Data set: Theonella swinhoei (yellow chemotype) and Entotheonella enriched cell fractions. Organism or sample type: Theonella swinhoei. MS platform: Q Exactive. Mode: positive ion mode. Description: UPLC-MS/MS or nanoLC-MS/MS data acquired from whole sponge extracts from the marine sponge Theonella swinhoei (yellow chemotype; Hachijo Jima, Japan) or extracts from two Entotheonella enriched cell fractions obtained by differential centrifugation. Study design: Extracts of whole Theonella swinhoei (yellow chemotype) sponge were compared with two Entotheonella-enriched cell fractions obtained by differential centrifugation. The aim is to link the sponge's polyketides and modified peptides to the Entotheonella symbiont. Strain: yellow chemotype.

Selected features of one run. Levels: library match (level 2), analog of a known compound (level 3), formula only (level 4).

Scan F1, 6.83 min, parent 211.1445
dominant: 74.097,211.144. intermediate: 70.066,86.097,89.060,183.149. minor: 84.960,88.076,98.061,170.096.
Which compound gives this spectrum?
Likely formula C11H18N2O2 ([M+H]+, ion C11H19N2O2+). Class: Carboxylic acids and derivatives. Confidence 0.98.
Peaks: 70.066 C4H8N+; 74.097 C4H12N+; 86.097 C5H12N+; 88.076 C4H10NO+; 98.061 C5H8NO+; 183.149 C10H19N2O+ (loss of CO); 211.144 C11H19N2O2+ (precursor)
Ranked candidates for C11H18N2O2 [M+H]+: 0.17 Cyclo(proline-leucine), CC(C)CC1NC(=O)C2CCCN2C1=O; 0.83 other

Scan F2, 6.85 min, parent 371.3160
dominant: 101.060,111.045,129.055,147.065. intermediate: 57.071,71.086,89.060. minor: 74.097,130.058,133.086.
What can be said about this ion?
[M+H]+ of C22H42O4. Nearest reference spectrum Di(2-ethylhexyl) adipate, CCCCC(CC)COC(=O)CCCCC(=O)OCC(CC)CCCC; the fit is partial, so an isomer is as likely.
Peaks: 57.071 C4H9+; 71.086 C5H11+; 101.060 C5H9O2+; 111.045 C6H7O2+; 129.055 C6H9O3+; 147.065 C6H11O4+

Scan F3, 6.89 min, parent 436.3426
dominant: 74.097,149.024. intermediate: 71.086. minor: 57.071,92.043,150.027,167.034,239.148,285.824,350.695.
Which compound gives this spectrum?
Ion formula C26H46NO4+; adduct and structure open. Class: Benzene and substituted derivatives. Confidence 1.00.
Peaks: 57.071 C4H9+; 71.086 C5H11+; 149.024 C8H5O3+; 167.034 C8H7O4+

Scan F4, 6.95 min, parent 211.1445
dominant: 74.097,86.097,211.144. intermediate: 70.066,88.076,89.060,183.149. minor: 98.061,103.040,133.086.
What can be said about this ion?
Likely formula C11H18N2O2 ([M+H]+, ion C11H19N2O2+). Class: Carboxylic acids and derivatives. Confidence 0.97.
Peaks: 70.066 C4H8N+; 74.097 C4H12N+; 86.097 C5H12N+; 88.076 C4H10NO+; 98.061 C5H8NO+; 183.149 C10H19N2O+ (loss of CO); 211.144 C11H19N2O2+ (precursor)
Ranked candidates for C11H18N2O2 [M+H]+: 0.17 Cyclo(proline-leucine), CC(C)CC1NC(=O)C2CCCN2C1=O; 0.83 other

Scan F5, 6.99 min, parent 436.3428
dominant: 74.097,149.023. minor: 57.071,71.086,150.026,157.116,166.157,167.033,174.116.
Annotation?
Ion formula C26H46NO4+; adduct and structure open. Class: Benzene and substituted derivatives. Confidence 1.00.
Peaks: 57.071 C4H9+; 71.086 C5H11+; 149.023 C8H5O3+

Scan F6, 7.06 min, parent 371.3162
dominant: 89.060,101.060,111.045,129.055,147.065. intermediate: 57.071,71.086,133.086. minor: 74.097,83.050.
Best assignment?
Formula C22H42O4, ion [M+H]+. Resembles Di(2-ethylhexyl) adipate (CCCCC(CC)COC(=O)CCCCC(=O)OCC(CC)CCCC) but not peak for peak; possibly an isomer. Class: Fatty Acyls.
Peaks: 57.071 C4H9+; 71.086 C5H11+; 83.050 C5H7O+; 101.060 C5H9O2+; 111.045 C6H7O2+; 129.055 C6H9O3+; 147.065 C6H11O4+

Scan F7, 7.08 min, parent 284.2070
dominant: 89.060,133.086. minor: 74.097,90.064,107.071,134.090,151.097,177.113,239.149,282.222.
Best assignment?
Likely formula C12H26O6 ([M+NH4]+, ion C12H30NO6+). Class: Organooxygen compounds. Confidence 0.91.
Peaks: 89.060 C4H9O2+; 151.097 C6H15O4+; 239.149 C10H23O6+ (loss of C2H7N)
Ranked candidates for C12H26O6 [M+NH4]+: 0.54 3,6,9,12,15-Pentaoxaheptadecan-1-ol, CCOCCOCCOCCOCCOCCO; 0.46 other

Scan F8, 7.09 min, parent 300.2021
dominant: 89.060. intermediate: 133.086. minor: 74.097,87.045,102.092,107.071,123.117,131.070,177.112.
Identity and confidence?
Ion formula C12H30NO7+; adduct and structure open. Confidence 1.00.
Peaks: 87.045 C4H7O2+; 89.060 C4H9O2+; 107.071 C4H11O3+; 123.117 C9H15+; 131.070 C6H11O3+

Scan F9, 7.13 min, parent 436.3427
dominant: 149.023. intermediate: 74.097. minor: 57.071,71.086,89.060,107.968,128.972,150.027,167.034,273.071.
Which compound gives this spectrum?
Ion formula C26H46NO4+; adduct and structure open. Class: Benzene and substituted derivatives. Confidence 1.00.
Peaks: 57.071 C4H9+; 71.086 C5H11+; 149.023 C8H5O3+; 167.034 C8H7O4+

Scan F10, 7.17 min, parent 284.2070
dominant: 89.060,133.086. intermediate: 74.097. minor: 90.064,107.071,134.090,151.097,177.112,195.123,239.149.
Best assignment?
Likely formula C12H26O6 ([M+NH4]+, ion C12H30NO6+). Confidence 0.90.
Peaks: 89.060 C4H9O2+; 239.149 C10H23O6+ (loss of C2H7N)
Ranked candidates for C12H26O6 [M+NH4]+: 0.54 3,6,9,12,15-Pentaoxaheptadecan-1-ol, CCOCCOCCOCCOCCOCCO; 0.46 other

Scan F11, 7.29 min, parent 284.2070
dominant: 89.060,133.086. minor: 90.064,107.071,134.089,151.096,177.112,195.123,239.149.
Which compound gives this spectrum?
Likely formula C12H26O6 ([M+NH4]+, ion C12H30NO6+). Class: Organooxygen compounds. Confidence 0.92.
Peaks: 89.060 C4H9O2+; 107.071 C4H11O3+; 151.096 C6H15O4+; 239.149 C10H23O6+ (loss of C2H7N)
Ranked candidates for C12H26O6 [M+NH4]+: 0.54 3,6,9,12,15-Pentaoxaheptadecan-1-ol, CCOCCOCCOCCOCCOCCO; 0.46 other

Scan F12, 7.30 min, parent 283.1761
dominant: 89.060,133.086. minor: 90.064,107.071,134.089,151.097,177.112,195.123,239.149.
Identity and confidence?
Neutral formula C12H26O7 ([M+H]+); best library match Hexaethylene glycol, SMILES C(O)COCCOCCOCCOCCOCCO. Regioisomers cannot be ruled out by MS2. (Organooxygen compounds).
Peaks: 89.060 C4H9O2+ (*CCOCCO); 151.097 C6H15O4+ (*OCCOCCOCCO); 177.112 C8H17O4+ (*CCOCCOCCOCCO); 195.123 C8H19O5+ (*OCCOCCOCCOCCO); 239.149 C10H23O6+ (loss of C2H4O)

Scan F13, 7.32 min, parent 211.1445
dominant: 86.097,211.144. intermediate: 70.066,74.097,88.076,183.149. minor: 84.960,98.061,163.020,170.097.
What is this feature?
Likely formula C11H18N2O2 ([M+H]+, ion C11H19N2O2+). Confidence 0.97.
Peaks: 70.066 C4H8N+; 74.097 C4H12N+; 86.097 C5H12N+; 88.076 C4H10NO+; 98.061 C5H8NO+; 183.149 C10H19N2O+ (loss of CO); 211.144 C11H19N2O2+ (precursor)
Ranked candidates for C11H18N2O2 [M+H]+: 0.17 Cyclo(proline-leucine), CC(C)CC1NC(=O)C2CCCN2C1=O; 0.83 other

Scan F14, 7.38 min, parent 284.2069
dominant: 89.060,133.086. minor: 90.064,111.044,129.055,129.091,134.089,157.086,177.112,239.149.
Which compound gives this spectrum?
Likely formula C12H26O6 ([M+NH4]+, ion C12H30NO6+). Class: Organooxygen compounds. Confidence 0.90.
Peaks: 89.060 C4H9O2+; 111.044 C6H7O2+; 129.055 C6H9O3+; 129.091 C7H13O2+; 239.149 C10H23O6+ (loss of C2H7N)
Ranked candidates for C12H26O6 [M+NH4]+: 0.54 3,6,9,12,15-Pentaoxaheptadecan-1-ol, CCOCCOCCOCCOCCOCCO; 0.46 other

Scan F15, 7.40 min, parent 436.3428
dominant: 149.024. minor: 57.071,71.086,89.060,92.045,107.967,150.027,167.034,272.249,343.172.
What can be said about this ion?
Likely formula C26H42O4 ([M+NH4]+, ion C26H46NO4+). Class: Benzene and substituted derivatives. Confidence 0.91.
Peaks: 57.071 C4H9+; 71.086 C5H11+; 149.024 C8H5O3+; 167.034 C8H7O4+
Ranked candidates for C26H42O4 [M+NH4]+: 0.11 Dinonyl phthalate, CCCCCCCCCOC(=O)c1ccccc1C(=O)OCCCCCCCCC; 0.05 Octyl decyl phthalate, CCCCCCCCCCOC(=O)c1ccccc1C(=O)OCCCCCCCC; 0.04 1-O-heptyl 2-O-undecyl benzene-1,2-dicarboxylate, CCCCCCCCCCCOC(=O)c1ccccc1C(=O)OCCCCCCC; 0.03 bis(2-ethylheptyl) benzene-1,2-dicarboxylate, CCCCCC(CC)COC(=O)c1ccccc1C(=O)OCC(CC)CCCCC; 0.77 other

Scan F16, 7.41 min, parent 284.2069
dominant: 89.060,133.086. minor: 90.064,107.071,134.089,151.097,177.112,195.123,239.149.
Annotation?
Likely formula C12H26O6 ([M+NH4]+, ion C12H30NO6+). Class: Organooxygen compounds. Confidence 0.92.
Peaks: 89.060 C4H9O2+; 107.071 C4H11O3+; 239.149 C10H23O6+ (loss of C2H7N)
Ranked candidates for C12H26O6 [M+NH4]+: 0.54 3,6,9,12,15-Pentaoxaheptadecan-1-ol, CCOCCOCCOCCOCCOCCO; 0.46 other

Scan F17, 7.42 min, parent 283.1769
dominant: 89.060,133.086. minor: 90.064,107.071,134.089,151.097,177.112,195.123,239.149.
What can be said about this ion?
[M+H]+, C12H26O7, OCCOCCOCCOCCOCCOCCO, Hexaethylene glycol [level 2] Regioisomers cannot be ruled out by MS2. Belongs to Organic oxygen compounds / Organooxygen compounds.
Peaks: 89.060 C4H9O2+ (*CCOCCO); 151.097 C6H15O4+ (*OCCOCCOCCO); 177.112 C8H17O4+ (*CCOCCOCCOCCO); 195.123 C8H19O5+ (*OCCOCCOCCOCCO); 239.149 C10H23O6+ (loss of C2H4O)

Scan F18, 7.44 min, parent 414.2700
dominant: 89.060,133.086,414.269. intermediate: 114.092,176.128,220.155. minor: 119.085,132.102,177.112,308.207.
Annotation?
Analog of Nonaethylene glycol (OCCOCCOCCOCCOCCOCCOCCOCCOCCO); mass difference -0.9840, +HN -O. Formula C18H39NO9, [M+H]+. The formula is firmer than the structure.
Peaks: 89.060 C4H9O2+; 132.102 C6H14NO2+; 176.128 C8H18NO3+; 177.112 C8H17O4+; 220.155 C10H22NO4+; 308.207 C14H30NO6+; 414.269 C18H40NO9+ (precursor)

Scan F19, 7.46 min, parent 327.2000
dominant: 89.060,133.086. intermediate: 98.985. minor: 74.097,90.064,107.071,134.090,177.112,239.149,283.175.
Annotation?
[M+H]+ of C14H30O8: heptaethylene glycol, OCCOCCOCCOCCOCCOCCOCCO. Class: Organooxygen compounds. Confidence 0.96.
Peaks: 89.060 C4H9O2+ (*CCOCCO); 107.071 C4H11O3+ (*OCCOCCO); 177.112 C8H17O4+ (*CCOCCOCCOCCO); 283.175 C12H27O7+ (loss of C2H4O)
Ranked candidates for C14H30O8 [M+H]+: 0.96 heptaethylene glycol, OCCOCCOCCOCCOCCOCCOCCO; 0.04 other

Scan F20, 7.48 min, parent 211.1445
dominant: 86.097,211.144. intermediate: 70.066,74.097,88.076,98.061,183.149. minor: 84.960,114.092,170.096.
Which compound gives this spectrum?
Likely formula C11H18N2O2 ([M+H]+, ion C11H19N2O2+). Class: Carboxylic acids and derivatives. Confidence 0.96.
Peaks: 70.066 C4H8N+; 74.097 C4H12N+; 86.097 C5H12N+; 88.076 C4H10NO+; 98.061 C5H8NO+; 114.092 C6H12NO+ (loss of C5H7NO); 183.149 C10H19N2O+ (loss of CO); 211.144 C11H19N2O2+ (precursor)
Ranked candidates for C11H18N2O2 [M+H]+: 0.17 Cyclo(proline-leucine), CC(C)CC1NC(=O)C2CCCN2C1=O; 0.83 other

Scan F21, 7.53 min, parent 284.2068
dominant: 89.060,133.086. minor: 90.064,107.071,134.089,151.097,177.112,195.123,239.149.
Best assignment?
Likely formula C12H26O6 ([M+NH4]+, ion C12H30NO6+). Confidence 0.92.
Peaks: 89.060 C4H9O2+; 151.097 C6H15O4+; 239.149 C10H23O6+ (loss of C2H7N)
Ranked candidates for C12H26O6 [M+NH4]+: 0.54 3,6,9,12,15-Pentaoxaheptadecan-1-ol, CCOCCOCCOCCOCCOCCO; 0.46 other

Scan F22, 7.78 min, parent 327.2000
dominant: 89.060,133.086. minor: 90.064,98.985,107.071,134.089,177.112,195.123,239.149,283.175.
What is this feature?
[M+H]+ of C14H30O8: heptaethylene glycol, OCCOCCOCCOCCOCCOCCOCCO. Confidence 0.98.
Peaks: 89.060 C4H9O2+ (*CCOCCO); 177.112 C8H17O4+ (*CCOCCOCCOCCO); 283.175 C12H27O7+ (loss of C2H4O)
Ranked candidates for C14H30O8 [M+H]+: 0.98 heptaethylene glycol, OCCOCCOCCOCCOCCOCCOCCO; 0.02 other

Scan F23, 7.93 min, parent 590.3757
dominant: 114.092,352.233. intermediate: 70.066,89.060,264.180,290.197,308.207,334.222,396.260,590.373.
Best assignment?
Likely formula C26H55NO13 ([M+H]+, ion C26H56NO13+). Confidence 0.93.
Peaks: 70.066 C4H8N+; 89.060 C4H9O2+; 114.092 C6H12NO+; 264.180 C12H26NO5+; 290.197 C14H28NO5+; 308.207 C14H30NO6+; 352.233 C16H34NO7+; 396.260 C18H38NO8+; 590.373 C26H56NO13+ (precursor)

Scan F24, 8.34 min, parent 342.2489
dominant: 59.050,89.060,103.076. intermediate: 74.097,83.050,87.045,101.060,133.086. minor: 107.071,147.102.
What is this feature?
Ion formula C15H36NO7+; adduct and structure open. Class: Organooxygen compounds. Confidence 0.91.
Peaks: 59.050 C3H7O+; 83.050 C5H7O+; 87.045 C4H7O2+; 89.060 C4H9O2+; 101.060 C5H9O2+; 103.076 C5H11O2+; 107.071 C4H11O3+; 147.102 C7H15O3+

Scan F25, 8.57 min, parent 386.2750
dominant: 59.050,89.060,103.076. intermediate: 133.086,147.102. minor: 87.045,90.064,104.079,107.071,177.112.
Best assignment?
Likely formula C17H36O8 ([M+NH4]+, ion C17H40NO8+). Class: Organooxygen compounds. Confidence 0.97.
Peaks: 59.050 C3H7O+; 87.045 C4H7O2+; 89.060 C4H9O2+; 103.076 C5H11O2+; 147.102 C7H15O3+; 177.112 C8H17O4+

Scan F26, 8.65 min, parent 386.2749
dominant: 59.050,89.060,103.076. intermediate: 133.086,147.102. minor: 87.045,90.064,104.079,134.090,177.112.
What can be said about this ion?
Likely formula C17H36O8 ([M+NH4]+, ion C17H40NO8+). Confidence 0.97.
Peaks: 59.050 C3H7O+; 89.060 C4H9O2+; 103.076 C5H11O2+; 147.102 C7H15O3+; 177.112 C8H17O4+

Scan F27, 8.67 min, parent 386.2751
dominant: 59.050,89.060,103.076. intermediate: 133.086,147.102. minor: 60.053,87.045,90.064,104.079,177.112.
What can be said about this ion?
Likely formula C17H36O8 ([M+NH4]+, ion C17H40NO8+). Class: Organooxygen compounds. Confidence 0.97.
Peaks: 59.050 C3H7O+; 87.045 C4H7O2+; 89.060 C4H9O2+; 103.076 C5H11O2+; 147.102 C7H15O3+; 177.112 C8H17O4+

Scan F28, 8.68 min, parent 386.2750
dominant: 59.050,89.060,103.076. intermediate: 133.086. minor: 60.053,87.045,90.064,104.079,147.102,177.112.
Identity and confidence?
Likely formula C17H36O8 ([M+NH4]+, ion C17H40NO8+). Class: Organooxygen compounds. Confidence 0.97.
Peaks: 59.050 C3H7O+; 89.060 C4H9O2+; 103.076 C5H11O2+; 147.102 C7H15O3+; 177.112 C8H17O4+

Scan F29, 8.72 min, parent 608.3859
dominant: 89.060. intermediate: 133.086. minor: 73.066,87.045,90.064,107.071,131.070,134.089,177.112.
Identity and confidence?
Formula C26H54O14, ion [M+NH4]+. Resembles HO-PEG13-OH (O(CCO)CCOCCOCCOCCOCCOCCOCCOCCOCCOCCOCCOCCO) but not peak for peak; possibly an isomer.
Peaks: 73.066 C4H9O+; 87.045 C4H7O2+; 89.060 C4H9O2+; 177.112 C8H17O4+

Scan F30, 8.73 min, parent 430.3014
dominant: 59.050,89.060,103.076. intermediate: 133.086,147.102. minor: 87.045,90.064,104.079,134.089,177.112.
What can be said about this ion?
Likely formula C19H40O9 ([M+NH4]+, ion C19H44NO9+). Class: Organooxygen compounds. Confidence 0.98.
Peaks: 59.050 C3H7O+; 87.045 C4H7O2+; 89.060 C4H9O2+; 103.076 C5H11O2+; 147.102 C7H15O3+; 177.112 C8H17O4+
